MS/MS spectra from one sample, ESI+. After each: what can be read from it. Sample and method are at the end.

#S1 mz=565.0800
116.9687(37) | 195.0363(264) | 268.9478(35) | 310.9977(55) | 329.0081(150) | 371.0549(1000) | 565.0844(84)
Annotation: No confident match or formula. RT 8.6 min.

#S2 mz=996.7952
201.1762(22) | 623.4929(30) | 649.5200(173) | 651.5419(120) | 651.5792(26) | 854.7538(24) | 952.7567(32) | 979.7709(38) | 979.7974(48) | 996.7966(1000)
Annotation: Composition C65H106NO6+; not identified further. Class: Glycerolipids. (p = 0.98). RT 10.1 min.
Annotated peaks: 623.4929 C40H65NO4+• | 649.5200 C43H69O4+ | 854.7538 C62H96N+ | 952.7567 C63H100O6+• | 979.7709 C65H103O6+ (loss of NH3) | 979.7974 C65H105NO5+• | 996.7966 C65H106NO6+ precursor

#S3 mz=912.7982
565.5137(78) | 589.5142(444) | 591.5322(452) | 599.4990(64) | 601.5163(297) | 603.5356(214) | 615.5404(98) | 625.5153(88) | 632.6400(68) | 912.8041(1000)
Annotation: Composition C58H106NO6+; not identified further. Class: Glycerolipids. (p = 0.94). RT 10.5 min.
Annotated peaks: 591.5322 C38H71O4+ | 601.5163 C39H69O4+ | 603.5356 C39H71O4+ | 912.8041 C58H106NO6+ precursor

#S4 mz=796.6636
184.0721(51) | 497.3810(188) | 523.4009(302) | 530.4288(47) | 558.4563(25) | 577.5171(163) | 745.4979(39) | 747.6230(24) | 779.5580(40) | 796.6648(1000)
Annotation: Likely formula C47H86O8 ([M+NH4]+, ion C47H90NO8+). Class: Glycerolipids. (p = 0.90). RT 8.7 min.
Chance of each structure for C47H86O8 [M+NH4]+: CCCCCCCCC=CCCCCCCCC(=O)OCC(COC(=O)CCCCCCCCCCCCCCC)OC(=O)CCCCCCCC(=O)OC (in silico), p=0.10 | CCCCCCCCC=CCCCCCCCC(=O)OC(COC(=O)CCCCCCCCCCCCCCC)COC(=O)CCCCCCCC(=O)OC (in silico), p=0.08 | not listed, p=0.82
Annotated peaks: 184.0721 C9H12O4+• | 497.3810 C29H53O6+ | 523.4009 C31H55O6+ | 577.5171 C37H69O4+ | 796.6648 C47H90NO8+ precursor

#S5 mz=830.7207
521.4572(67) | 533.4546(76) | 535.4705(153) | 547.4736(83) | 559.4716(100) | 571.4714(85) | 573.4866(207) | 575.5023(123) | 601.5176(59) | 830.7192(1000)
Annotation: Composition C52H96NO6+; not identified further. Class: Glycerolipids. (p = 0.99). RT 9.9 min.
Annotated peaks: 521.4572 C33H61O4+ | 533.4546 C34H61O4+ | 535.4705 C34H63O4+ | 547.4736 C35H63O4+ | 559.4716 C36H63O4+ | 571.4714 C37H63O4+ | 573.4866 C37H65O4+ | 575.5023 C37H67O4+ | 601.5176 C39H69O4+ | 830.7192 C52H96NO6+ precursor

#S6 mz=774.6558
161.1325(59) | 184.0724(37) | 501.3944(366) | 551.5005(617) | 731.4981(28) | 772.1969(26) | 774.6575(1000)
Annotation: Likely formula C48H84O6 ([M+NH4]+, ion C48H88NO6+). Class: Glycerolipids. (p = 0.95). RT 9.6 min.
Chance of each structure for C48H84O6 [M+NH4]+: CCCCCCCCCCCCCCCC(=O)OCC(COC(=O)CCCCCCCCCCCCCCC)OC(=O)C(C)c1ccc(CC(C)C)cc1, p=0.30 | CCCCCCCCCCCCCCCC(=O)OCC(COC(=O)C(C)c1ccc(CC(C)C)cc1)OC(=O)CCCCCCCCCCCCCCC (in silico), p=0.05 | not listed, p=0.65
Annotated peaks: 161.1325 C12H17+ | 501.3944 C32H53O4+ | 551.5005 C35H67O4+ | 774.6575 C48H88NO6+ precursor

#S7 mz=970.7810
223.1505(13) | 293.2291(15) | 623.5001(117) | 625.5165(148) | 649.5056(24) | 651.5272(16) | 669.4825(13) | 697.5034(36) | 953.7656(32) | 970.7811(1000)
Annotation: Composition C63H104NO6+; not identified further. Class: Glycerolipids. (p = 0.98). RT 10.1 min.
Annotated peaks: 623.5001 C41H67O4+ | 625.5165 C41H69O4+ | 649.5056 C42H67NO4+• | 651.5272 C42H69NO4+• | 697.5034 C46H67NO4+• | 953.7656 C63H101O6+ (loss of NH3) | 970.7811 C63H104NO6+ precursor

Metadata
Source given for the study: Homo sapiens/Rattus norvegicus
Method: QTOF positive mode
Title: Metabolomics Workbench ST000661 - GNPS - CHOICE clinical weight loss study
Tags: Metabolomics Workbench, ST000661, MS analysis
Repository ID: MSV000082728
